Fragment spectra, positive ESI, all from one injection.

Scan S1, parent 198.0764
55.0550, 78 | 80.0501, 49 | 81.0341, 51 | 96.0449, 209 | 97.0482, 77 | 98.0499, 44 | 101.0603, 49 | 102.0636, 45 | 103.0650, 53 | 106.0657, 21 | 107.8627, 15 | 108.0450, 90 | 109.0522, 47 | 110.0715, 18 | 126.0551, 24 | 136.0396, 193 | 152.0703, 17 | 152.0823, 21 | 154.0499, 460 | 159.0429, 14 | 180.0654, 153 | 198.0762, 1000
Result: Best ion formula, uncertain: C9H12NO4+. (p = 0.68). Observed at 8.1 min.
Peak formulas, by exact mass: m/z 55.0550 C4H7+; m/z 80.0501 C5H6N+; m/z 81.0341 C5H5O+; m/z 96.0449 C5H6NO+; m/z 101.0603 C5H9O2+ (C4H3NO2 lost); m/z 106.0657 C7H8N+ (C2H4O4 lost); m/z 108.0450 C6H6NO+ (C3H6O3 lost); m/z 109.0522 C6H7NO+•; m/z 126.0551 C6H8NO2+ (C3H4O2 lost); m/z 136.0396 C7H6NO2+ (C2H6O2 lost); m/z 154.0499 C7H8NO3+ (C2H4O lost); m/z 180.0654 C9H10NO3+ (H2O lost); m/z 198.0762 C9H12NO4+ (precursor)

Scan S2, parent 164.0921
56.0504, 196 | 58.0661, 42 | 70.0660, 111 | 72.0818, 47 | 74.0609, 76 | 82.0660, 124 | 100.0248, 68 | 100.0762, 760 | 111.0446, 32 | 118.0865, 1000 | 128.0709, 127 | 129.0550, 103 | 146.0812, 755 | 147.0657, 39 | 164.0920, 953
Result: Composition C6H14NO4+; not identified further. Class: Carboxylic acids and derivatives. (p = 1.00). Observed at 8.8 min.
Peak formulas, by exact mass: m/z 56.0504 C3H6N+; m/z 58.0661 C3H8N+; m/z 70.0660 C4H8N+ (C2H6O4 lost); m/z 72.0818 C4H10N+ (C2H4O4 lost); m/z 74.0609 C3H8NO+ (C3H6O3 lost); m/z 82.0660 C5H8N+ (CH6O4 lost); m/z 100.0762 C5H10NO+ (CH2O2 + H2O lost); m/z 118.0865 C5H12NO2+ (CH2O2 lost); m/z 128.0709 C6H10NO2+ (2 H2O lost); m/z 129.0550 C6H9O3+ (H2O + NH3 lost); m/z 146.0812 C6H12NO3+ (H2O lost); m/z 164.0920 C6H14NO4+ (precursor)

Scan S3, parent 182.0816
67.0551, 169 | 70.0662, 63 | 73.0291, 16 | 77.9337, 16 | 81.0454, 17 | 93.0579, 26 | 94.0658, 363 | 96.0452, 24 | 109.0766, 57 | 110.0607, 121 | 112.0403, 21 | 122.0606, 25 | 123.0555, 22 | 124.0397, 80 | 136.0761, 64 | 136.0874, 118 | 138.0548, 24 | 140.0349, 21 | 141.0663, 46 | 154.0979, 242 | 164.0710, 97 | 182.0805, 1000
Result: Composition C9H12NO3+; not identified further. (p = 0.96). Observed at 8.0 min.
Peak formulas, by exact mass: m/z 67.0551 C5H7+; m/z 70.0662 C4H8N+; m/z 73.0291 C3H5O2+; m/z 94.0658 C6H8N+ (C3H4O3 lost); m/z 96.0452 C5H6NO+ (C4H6O2 lost); m/z 110.0607 C6H8NO+ (C3H4O2 lost); m/z 112.0403 C5H6NO2+ (C4H6O lost); m/z 122.0606 C7H8NO+ (C2H4O2 lost); m/z 124.0397 C6H6NO2+ (C3H6O lost); m/z 136.0761 C8H10NO+ (CH2O2 lost); m/z 138.0548 C7H8NO2+ (C2H4O lost); m/z 140.0349 C6H6NO3+ (C3H6 lost); m/z 164.0710 C9H10NO2+ (H2O lost); m/z 182.0805 C9H12NO3+ (precursor)

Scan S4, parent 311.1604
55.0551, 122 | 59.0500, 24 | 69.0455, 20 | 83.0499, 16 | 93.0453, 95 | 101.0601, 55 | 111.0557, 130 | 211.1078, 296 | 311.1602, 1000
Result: Best formula C15H22N2O5 as [M+H]+; not identified further. Observed at 8.8 min.
Peak formulas, by exact mass: m/z 55.0551 C4H7+; m/z 59.0500 C3H7O+; m/z 69.0455 C3H5N2+; m/z 83.0499 C5H7O+; m/z 93.0453 C5H5N2+; m/z 101.0601 C5H9O2+; m/z 111.0557 C5H7N2O+; m/z 211.1078 C10H15N2O3+; m/z 311.1602 C15H23N2O5+ (precursor)

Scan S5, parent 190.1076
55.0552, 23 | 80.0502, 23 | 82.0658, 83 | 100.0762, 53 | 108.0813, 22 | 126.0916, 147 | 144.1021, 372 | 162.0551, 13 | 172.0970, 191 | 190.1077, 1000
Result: Composition C8H16NO4+; not identified further. (p = 1.00). Observed at 8.3 min.
Peak formulas, by exact mass: m/z 55.0552 C4H7+; m/z 80.0502 C5H6N+; m/z 82.0658 C5H8N+; m/z 100.0762 C5H10NO+ (C3H6O3 lost); m/z 108.0813 C7H10N+ (CH6O4 lost); m/z 126.0916 C7H12NO+ (CH2O2 + H2O lost); m/z 144.1021 C7H14NO2+ (CH2O2 lost); m/z 172.0970 C8H14NO3+ (H2O lost); m/z 190.1077 C8H16NO4+ (precursor)

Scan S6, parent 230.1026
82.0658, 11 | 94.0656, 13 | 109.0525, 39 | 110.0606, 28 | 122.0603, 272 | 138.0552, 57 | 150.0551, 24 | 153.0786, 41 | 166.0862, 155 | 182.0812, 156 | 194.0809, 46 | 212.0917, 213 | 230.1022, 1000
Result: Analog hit: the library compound | OCC(O)CNc1ccc(O)cc1 | [M+H]+ | delta +46.0055 | +CH2O2. Ion C10H16NO5+, neutral C10H15NO5. The formula is firmer than the structure. Observed at 9.0 min.
Peak formulas, by exact mass: m/z 109.0525 C6H7NO+•; m/z 110.0606 C6H8NO+; m/z 122.0603 C7H8NO+; m/z 138.0552 C7H8NO2+ (C3H8O3 lost); m/z 166.0862 C9H12NO2+ (CH2O2 + H2O lost); m/z 182.0812 C9H12NO3+ (CH4O2 lost); m/z 194.0809 C10H12NO3+ (2 H2O lost); m/z 212.0917 C10H14NO4+ (H2O lost); m/z 230.1022 C10H16NO5+ (precursor)

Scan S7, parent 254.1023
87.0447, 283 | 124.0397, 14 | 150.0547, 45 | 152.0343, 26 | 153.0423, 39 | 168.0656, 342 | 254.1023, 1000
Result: Best ion formula, uncertain: C12H16NO5+. (p = 0.60). Observed at 9.0 min.
Peak formulas, by exact mass: m/z 87.0447 C4H7O2+; m/z 124.0397 C6H6NO2+; m/z 150.0547 C8H8NO2+; m/z 152.0343 C7H6NO3+; m/z 153.0423 C7H7NO3+•; m/z 168.0656 C8H10NO3+ (C4H6O2 lost); m/z 254.1023 C12H16NO5+ (precursor)

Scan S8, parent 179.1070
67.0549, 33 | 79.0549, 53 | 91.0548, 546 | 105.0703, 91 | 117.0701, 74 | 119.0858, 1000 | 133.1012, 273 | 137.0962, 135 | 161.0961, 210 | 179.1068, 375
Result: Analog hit: 3-hydroxy-4,6-nonadienoic acid | CCC=CC=CC(O)CC(=O)O | [M+H-H2O]+ | delta +26.0157 | +C2H2. Ion formula C11H15O2+. Probably C2H2 more (two carbons and a double bond); the site is not known. Treat the relationship as a lead only. Observed at 8.4 min.
Peak formulas, by exact mass: m/z 67.0549 C5H7+; m/z 79.0549 C6H7+; m/z 91.0548 C7H7+ (C4H8O2 lost); m/z 105.0703 C8H9+ (C3H6O2 lost); m/z 117.0701 C9H9+ (C2H6O2 lost); m/z 119.0858 C9H11+ (C2H4O2 lost); m/z 133.1012 C10H13+ (CH2O2 lost); m/z 137.0962 C9H13O+ (C2H2O lost); m/z 161.0961 C11H13O+ (H2O lost); m/z 179.1068 C11H15O2+ (precursor)

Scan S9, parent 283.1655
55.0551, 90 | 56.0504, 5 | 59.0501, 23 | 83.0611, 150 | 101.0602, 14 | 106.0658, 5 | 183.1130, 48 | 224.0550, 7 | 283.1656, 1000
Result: Level 4: C14H22N2O4 | [M+H]+. Observed at 8.7 min.
Peak formulas, by exact mass: m/z 55.0551 C4H7+; m/z 59.0501 C3H7O+; m/z 83.0611 C4H7N2+; m/z 101.0602 C5H9O2+; m/z 183.1130 C9H15N2O2+; m/z 283.1656 C14H23N2O4+ (precursor)

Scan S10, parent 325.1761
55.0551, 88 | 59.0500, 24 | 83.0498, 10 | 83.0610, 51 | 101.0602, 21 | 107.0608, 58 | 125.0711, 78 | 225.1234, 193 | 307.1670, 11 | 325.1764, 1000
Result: Best formula C16H24N2O5 as [M+H]+; not identified further. Observed at 8.6 min.
Peak formulas, by exact mass: m/z 55.0551 C4H7+; m/z 59.0500 C3H7O+; m/z 83.0498 C5H7O+; m/z 83.0610 C4H7N2+; m/z 101.0602 C5H9O2+; m/z 107.0608 C6H7N2+; m/z 125.0711 C6H9N2O+; m/z 225.1234 C11H17N2O3+; m/z 307.1670 C16H23N2O4+ (H2O lost); m/z 325.1764 C16H25N2O5+ (precursor)

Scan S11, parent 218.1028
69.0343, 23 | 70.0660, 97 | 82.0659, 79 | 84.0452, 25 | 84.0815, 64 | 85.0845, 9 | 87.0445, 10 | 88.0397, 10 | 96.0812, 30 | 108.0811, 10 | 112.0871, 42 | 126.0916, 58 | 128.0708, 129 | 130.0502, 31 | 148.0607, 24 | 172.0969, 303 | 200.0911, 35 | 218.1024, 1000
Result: Likely formula C9H15NO5 ([M+H]+, ion C9H16NO5+). Class: Carboxylic acids and derivatives. (p = 0.94). Observed at 9.0 min.
Peak formulas, by exact mass: m/z 69.0343 C4H5O+; m/z 70.0660 C4H8N+; m/z 82.0659 C5H8N+; m/z 84.0452 C4H6NO+; m/z 84.0815 C5H10N+; m/z 96.0812 C6H10N+; m/z 126.0916 C7H12NO+ (C2H4O4 lost); m/z 128.0708 C6H10NO2+ (C3H6O3 lost); m/z 130.0502 C5H8NO3+ (C4H8O2 lost); m/z 148.0607 C5H10NO4+ (C4H6O lost); m/z 172.0969 C8H14NO3+ (CH2O2 lost); m/z 200.0911 C9H14NO4+ (H2O lost); m/z 218.1024 C9H16NO5+ (precursor)
Chance of each structure for C9H15NO5 [M+H]+: 0.09 O=C(O)C(O)CCN1CCCC1C(=O)O (in silico); 0.08 CC(O)(CN1CCCC1C(=O)O)C(=O)O (in silico); 0.83 not listed

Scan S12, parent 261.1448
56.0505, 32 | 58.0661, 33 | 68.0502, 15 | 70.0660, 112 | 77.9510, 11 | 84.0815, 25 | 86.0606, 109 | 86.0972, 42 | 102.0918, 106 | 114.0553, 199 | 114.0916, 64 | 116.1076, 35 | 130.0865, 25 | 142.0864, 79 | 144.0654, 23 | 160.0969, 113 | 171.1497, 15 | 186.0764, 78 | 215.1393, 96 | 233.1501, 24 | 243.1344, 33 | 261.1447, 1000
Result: Likely formula C11H20N2O5 ([M+H]+, ion C11H21N2O5+). (p = 0.94). Observed at 8.9 min.
Peak formulas, by exact mass: m/z 56.0505 C3H6N+; m/z 58.0661 C3H8N+; m/z 68.0502 C4H6N+; m/z 70.0660 C4H8N+; m/z 84.0815 C5H10N+; m/z 86.0606 C4H8NO+; m/z 86.0972 C5H12N+; m/z 102.0918 C5H12NO+; m/z 114.0553 C5H8NO2+; m/z 114.0916 C6H12NO+; m/z 116.1076 C6H14NO+; m/z 130.0865 C6H12NO2+; m/z 142.0864 C7H12NO2+; m/z 144.0654 C6H10NO3+; m/z 160.0969 C7H14NO3+; m/z 171.1497 C9H19N2O+ (C2H2O4 lost); m/z 186.0764 C8H12NO4+ (C3H9NO lost); m/z 215.1393 C10H19N2O3+ (CH2O2 lost); m/z 233.1501 C10H21N2O4+ (CO lost); m/z 243.1344 C11H19N2O4+ (H2O lost); m/z 261.1447 C11H21N2O5+ (precursor)
Chance of each structure for C11H20N2O5 [M+H]+: 0.16 O=C(O)C(CCN1CCC1C(=O)O)NCCCO (in silico); 0.84 not listed

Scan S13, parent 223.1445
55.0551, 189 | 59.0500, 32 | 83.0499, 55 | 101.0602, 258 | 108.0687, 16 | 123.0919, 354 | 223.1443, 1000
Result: Best ion formula, uncertain: C12H19N2O2+. (p = 0.84). Observed at 7.8 min.
Peak formulas, by exact mass: m/z 55.0551 C4H7+; m/z 59.0500 C3H7O+; m/z 83.0499 C5H7O+; m/z 101.0602 C5H9O2+; m/z 123.0919 C7H11N2+; m/z 223.1443 C12H19N2O2+ (precursor)

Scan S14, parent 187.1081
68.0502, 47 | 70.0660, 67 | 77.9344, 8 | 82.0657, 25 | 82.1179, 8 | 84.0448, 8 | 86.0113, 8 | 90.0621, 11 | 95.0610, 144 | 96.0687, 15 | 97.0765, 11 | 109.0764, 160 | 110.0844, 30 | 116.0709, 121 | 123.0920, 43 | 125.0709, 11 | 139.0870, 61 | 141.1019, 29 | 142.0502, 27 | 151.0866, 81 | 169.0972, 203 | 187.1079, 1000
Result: Likely formula C8H14N2O3 ([M+H]+, ion C8H15N2O3+). (p = 0.72). Observed at 8.0 min.
Peak formulas, by exact mass: m/z 68.0502 C4H6N+; m/z 70.0660 C4H8N+; m/z 82.0657 C5H8N+; m/z 95.0610 C5H7N2+ (C3H8O3 lost); m/z 97.0765 C5H9N2+ (C3H6O3 lost); m/z 109.0764 C6H9N2+ (C2H6O3 lost); m/z 116.0709 C5H10NO2+ (C3H5NO lost); m/z 123.0920 C7H11N2+ (CH2O2 + H2O lost); m/z 125.0709 C6H9N2O+ (C2H6O2 lost); m/z 139.0870 C7H11N2O+ (CH4O2 lost); m/z 141.1019 C7H13N2O+ (CH2O2 lost); m/z 142.0502 C6H8NO3+ (C2H7N lost); m/z 151.0866 C8H11N2O+ (2 H2O lost); m/z 169.0972 C8H13N2O2+ (H2O lost); m/z 187.1079 C8H15N2O3+ (precursor)
Chance of each structure for C8H14N2O3 [M+H]+: 0.08 Cn1cncc1CC(O)C(O)CO (in silico); 0.03 4-(1,2-dihydropyrazin-3-yl)butane-1,2,3-triol, OCC(O)C(O)CC1=NC=CNC1; 0.89 not listed

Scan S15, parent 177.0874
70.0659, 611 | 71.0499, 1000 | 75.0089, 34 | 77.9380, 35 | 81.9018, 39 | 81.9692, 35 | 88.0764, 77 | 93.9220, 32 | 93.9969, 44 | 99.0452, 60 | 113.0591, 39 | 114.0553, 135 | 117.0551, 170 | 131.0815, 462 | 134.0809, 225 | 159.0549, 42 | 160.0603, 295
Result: Likely formula C6H12N2O4 ([M+H]+, ion C6H13N2O4+). (p = 0.88). Observed at 8.8 min.
Peak formulas, by exact mass: m/z 70.0659 C4H8N+; m/z 71.0499 C4H7O+; m/z 88.0764 C4H10NO+ (C2H3NO3 lost); m/z 99.0452 C5H7O2+ (CH6N2O2 lost); m/z 114.0553 C5H8NO2+ (CH5NO2 lost); m/z 117.0551 C5H9O3+ (CH4N2O lost); m/z 131.0815 C5H11N2O2+ (CH2O2 lost); m/z 134.0809 C5H12NO3+ (HNCO lost); m/z 160.0603 C6H10NO4+ (NH3 lost)
Chance of each structure for C6H12N2O4 [M+H]+: 0.14 NC(=O)OCCCC(N)C(=O)O (in silico); 0.09 5-(carbamoylamino)-2-hydroxypentanoic acid, NC(=O)NCCCC(O)C(=O)O (in silico); 0.77 not listed

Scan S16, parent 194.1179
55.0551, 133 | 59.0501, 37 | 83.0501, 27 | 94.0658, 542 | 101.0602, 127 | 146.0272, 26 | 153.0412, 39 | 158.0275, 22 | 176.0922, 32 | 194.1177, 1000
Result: Composition C11H16NO2+; not identified further. (p = 0.99). Observed at 8.5 min.
Peak formulas, by exact mass: m/z 55.0551 C4H7+; m/z 59.0501 C3H7O+; m/z 83.0501 C5H7O+; m/z 94.0658 C6H8N+; m/z 101.0602 C5H9O2+ (C6H7N lost); m/z 194.1177 C11H16NO2+ (precursor)
Chance of each structure for C11H16NO2 [M]+: 0.30 5-(2-methylpyridin-1-ium-1-yl)pentanoic acid, Cc1cccc[n+]1CCCCC(=O)O; 0.22 5-(4-methylpyridin-1-ium-1-yl)pentanoic acid, Cc1cc[n+](CCCCC(=O)O)cc1; 0.04 Cc1ccc[n+](CCCCC(=O)O)c1 (in silico); 0.44 not listed

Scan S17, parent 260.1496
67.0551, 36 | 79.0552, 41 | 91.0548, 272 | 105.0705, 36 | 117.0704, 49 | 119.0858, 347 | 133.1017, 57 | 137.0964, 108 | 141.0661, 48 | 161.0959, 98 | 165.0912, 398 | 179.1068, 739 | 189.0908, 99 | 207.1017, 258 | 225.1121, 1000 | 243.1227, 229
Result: Composition C12H22NO5+; not identified further. (p = 1.00). Observed at 8.3 min.
Peak formulas, by exact mass: m/z 79.0552 C6H7+; m/z 91.0548 C7H7+; m/z 117.0704 C9H9+; m/z 119.0858 C9H11+; m/z 133.1017 C10H13+; m/z 137.0964 C9H13O+; m/z 161.0959 C11H13O+ (CH9NO4 lost); m/z 165.0912 C10H13O2+ (C2H9NO3 lost); m/z 179.1068 C11H15O2+ (CH7NO3 lost); m/z 189.0908 C12H13O2+ (H9NO3 lost); m/z 207.1017 C12H15O3+ (2 H2O + NH3 lost); m/z 225.1121 C12H17O4+ (H2O + NH3 lost); m/z 243.1227 C12H19O5+ (NH3 lost)

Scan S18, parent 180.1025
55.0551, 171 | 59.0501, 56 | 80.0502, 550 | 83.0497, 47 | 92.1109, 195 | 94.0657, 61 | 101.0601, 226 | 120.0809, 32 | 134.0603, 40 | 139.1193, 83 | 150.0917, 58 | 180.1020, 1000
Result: Composition C10H14NO2+; not identified further. (p = 1.00). Observed at 8.0 min.
Peak formulas, by exact mass: m/z 55.0551 C4H7+; m/z 59.0501 C3H7O+; m/z 80.0502 C5H6N+; m/z 83.0497 C5H7O+ (C5H7NO lost); m/z 94.0657 C6H8N+ (C4H6O2 lost); m/z 101.0601 C5H9O2+ (C5H5N lost); m/z 120.0809 C8H10N+ (C2H4O2 lost); m/z 134.0603 C8H8NO+ (C2H6O lost); m/z 150.0917 C9H12NO+ (CH2O lost); m/z 180.1020 C10H14NO2+ (precursor)
Chance of each structure for C10H14NO2 [M]+: 0.29 carboxybutylpyridinium, O=C(O)CCCC[n+]1ccccc1; 0.71 not listed

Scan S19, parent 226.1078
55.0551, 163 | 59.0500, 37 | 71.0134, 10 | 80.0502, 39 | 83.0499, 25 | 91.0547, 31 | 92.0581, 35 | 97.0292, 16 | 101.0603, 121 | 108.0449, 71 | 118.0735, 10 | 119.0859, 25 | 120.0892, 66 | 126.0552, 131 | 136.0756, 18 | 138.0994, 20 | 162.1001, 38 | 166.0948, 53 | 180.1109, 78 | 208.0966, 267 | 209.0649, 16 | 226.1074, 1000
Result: Likely formula C11H15NO4 ([M+H]+, ion C11H16NO4+). (p = 0.82). Observed at 8.4 min.
Peak formulas, by exact mass: m/z 55.0551 C4H7+; m/z 59.0500 C3H7O+; m/z 80.0502 C5H6N+; m/z 83.0499 C5H7O+; m/z 91.0547 C7H7+; m/z 97.0292 C5H5O2+; m/z 101.0603 C5H9O2+; m/z 108.0449 C6H6NO+; m/z 119.0859 C9H11+; m/z 126.0552 C6H8NO2+; m/z 136.0756 C8H10NO+ (C3H6O3 lost); m/z 208.0966 C11H14NO3+ (H2O lost); m/z 226.1074 C11H16NO4+ (precursor)

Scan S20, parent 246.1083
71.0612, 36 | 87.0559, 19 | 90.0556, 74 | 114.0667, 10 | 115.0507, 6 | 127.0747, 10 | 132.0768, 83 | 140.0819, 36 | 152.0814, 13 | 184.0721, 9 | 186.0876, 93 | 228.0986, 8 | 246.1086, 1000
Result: Best ion formula, uncertain: C9H16N3O5+. (p = 0.54). Observed at 9.1 min.
Peak formulas, by exact mass: m/z 71.0612 C3H7N2+; m/z 87.0559 C3H7N2O+; m/z 90.0556 C3H8NO2+; m/z 114.0667 C4H8N3O+; m/z 115.0507 C4H7N2O2+; m/z 127.0747 C7H11O2+; m/z 132.0768 C4H10N3O2+; m/z 140.0819 C6H10N3O+; m/z 152.0814 C7H10N3O+ (C2H6O4 lost); m/z 184.0721 C7H10N3O3+ (C2H6O2 lost); m/z 186.0876 C7H12N3O3+ (C2H4O2 lost); m/z 228.0986 C9H14N3O4+ (H2O lost); m/z 246.1086 C9H16N3O5+ (precursor)
Chance of each structure for C9H15N3O5 [M+H]+: 0.18 CN(CC(=O)O)C(=N)NCCCC(=O)C(=O)O (in silico); 0.82 not listed

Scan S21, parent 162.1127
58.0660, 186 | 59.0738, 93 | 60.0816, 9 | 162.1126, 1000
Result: Composition C7H16NO3+; not identified further. (p = 1.00). Observed at 8.8 min.
Peak formulas, by exact mass: m/z 58.0660 C3H8N+; m/z 60.0816 C3H10N+; m/z 162.1126 C7H16NO3+ (precursor)

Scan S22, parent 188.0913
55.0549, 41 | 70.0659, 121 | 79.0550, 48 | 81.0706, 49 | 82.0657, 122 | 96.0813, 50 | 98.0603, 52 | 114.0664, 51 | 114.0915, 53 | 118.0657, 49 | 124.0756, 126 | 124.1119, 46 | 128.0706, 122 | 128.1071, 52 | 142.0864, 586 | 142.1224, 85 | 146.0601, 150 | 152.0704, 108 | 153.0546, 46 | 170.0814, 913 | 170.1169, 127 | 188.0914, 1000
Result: Likely formula C8H13NO4 ([M+H]+, ion C8H14NO4+). Class: Carboxylic acids and derivatives. (p = 0.90). Observed at 8.0 min.
Peak formulas, by exact mass: m/z 55.0549 C4H7+; m/z 70.0659 C4H8N+; m/z 79.0550 C6H7+; m/z 81.0706 C6H9+; m/z 82.0657 C5H8N+; m/z 96.0813 C6H10N+ (C2H4O4 lost); m/z 98.0603 C5H8NO+ (C3H6O3 lost); m/z 114.0915 C6H12NO+ (C2H2O3 lost); m/z 124.0756 C7H10NO+ (CH2O2 + H2O lost); m/z 128.0706 C6H10NO2+ (C2H4O2 lost); m/z 142.0864 C7H12NO2+ (CH2O2 lost); m/z 152.0704 C8H10NO2+ (2 H2O lost); m/z 153.0546 C8H9O3+ (H2O + NH3 lost); m/z 170.0814 C8H12NO3+ (H2O lost); m/z 188.0914 C8H14NO4+ (precursor)

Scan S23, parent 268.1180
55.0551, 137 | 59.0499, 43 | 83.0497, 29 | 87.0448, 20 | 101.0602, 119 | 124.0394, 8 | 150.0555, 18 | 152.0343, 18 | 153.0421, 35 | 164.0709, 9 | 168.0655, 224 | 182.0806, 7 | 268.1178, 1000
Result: Formula only (level 4): C13H17NO5, [M+H]+. Observed at 8.7 min.
Peak formulas, by exact mass: m/z 55.0551 C4H7+; m/z 59.0499 C3H7O+; m/z 83.0497 C5H7O+; m/z 87.0448 C4H7O2+; m/z 101.0602 C5H9O2+; m/z 150.0555 C8H8NO2+; m/z 152.0343 C7H6NO3+; m/z 153.0421 C7H7NO3+•; m/z 164.0709 C9H10NO2+; m/z 168.0655 C8H10NO3+; m/z 268.1178 C13H18NO5+ (precursor)

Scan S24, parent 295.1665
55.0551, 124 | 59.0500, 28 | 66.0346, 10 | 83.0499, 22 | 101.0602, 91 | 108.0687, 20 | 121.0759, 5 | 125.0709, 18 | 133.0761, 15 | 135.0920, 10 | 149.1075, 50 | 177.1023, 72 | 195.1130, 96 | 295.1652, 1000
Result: Composition C15H23N2O4+; not identified further. (p = 0.95). Observed at 9.3 min.
Peak formulas, by exact mass: m/z 55.0551 C4H7+; m/z 59.0500 C3H7O+; m/z 66.0346 C4H4N+; m/z 83.0499 C5H7O+; m/z 101.0602 C5H9O2+; m/z 108.0687 C6H8N2+•; m/z 121.0759 C7H9N2+; m/z 125.0709 C6H9N2O+; m/z 133.0761 C8H9N2+; m/z 135.0920 C8H11N2+; m/z 149.1075 C9H13N2+; m/z 177.1023 C10H13N2O+; m/z 195.1130 C10H15N2O2+; m/z 295.1652 C15H23N2O4+ (precursor)

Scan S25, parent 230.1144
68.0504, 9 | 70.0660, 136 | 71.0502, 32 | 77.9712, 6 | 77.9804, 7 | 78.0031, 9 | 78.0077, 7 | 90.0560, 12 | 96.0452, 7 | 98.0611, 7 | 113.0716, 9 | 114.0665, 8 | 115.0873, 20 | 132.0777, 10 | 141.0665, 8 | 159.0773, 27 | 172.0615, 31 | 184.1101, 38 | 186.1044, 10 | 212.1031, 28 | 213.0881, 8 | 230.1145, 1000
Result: Composition C9H16N3O4+; not identified further. (p = 0.99). Observed at 8.3 min.
Peak formulas, by exact mass: m/z 68.0504 C4H6N+; m/z 70.0660 C4H8N+; m/z 71.0502 C4H7O+; m/z 90.0560 C3H8NO2+; m/z 96.0452 C5H6NO+; m/z 98.0611 C5H8NO+; m/z 113.0716 C5H9N2O+; m/z 114.0665 C4H8N3O+; m/z 115.0873 C5H11N2O+; m/z 132.0777 C4H10N3O2+ (C5H6O2 lost); m/z 141.0665 C6H9N2O2+ (C3H7NO2 lost); m/z 159.0773 C6H11N2O3+ (C3H5NO lost); m/z 172.0615 C7H10NO4+ (C2H6N2 lost); m/z 212.1031 C9H14N3O3+ (H2O lost); m/z 213.0881 C9H13N2O4+ (NH3 lost); m/z 230.1145 C9H16N3O4+ (precursor)

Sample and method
Source: Homo sapiens
Acquired on: Thermo Q Exactive HF hybrid Orbitrap
Clinical group: peanut allergic
Material: feces
This injection: chromatography: HILIC; SeQuant ZIC-pHILIC (150 x 2.1 mm,5um); allergic infant: Allergic 8 yrs
Title: Stool global metabolite levels in peanut allergy (Part 2)
Repository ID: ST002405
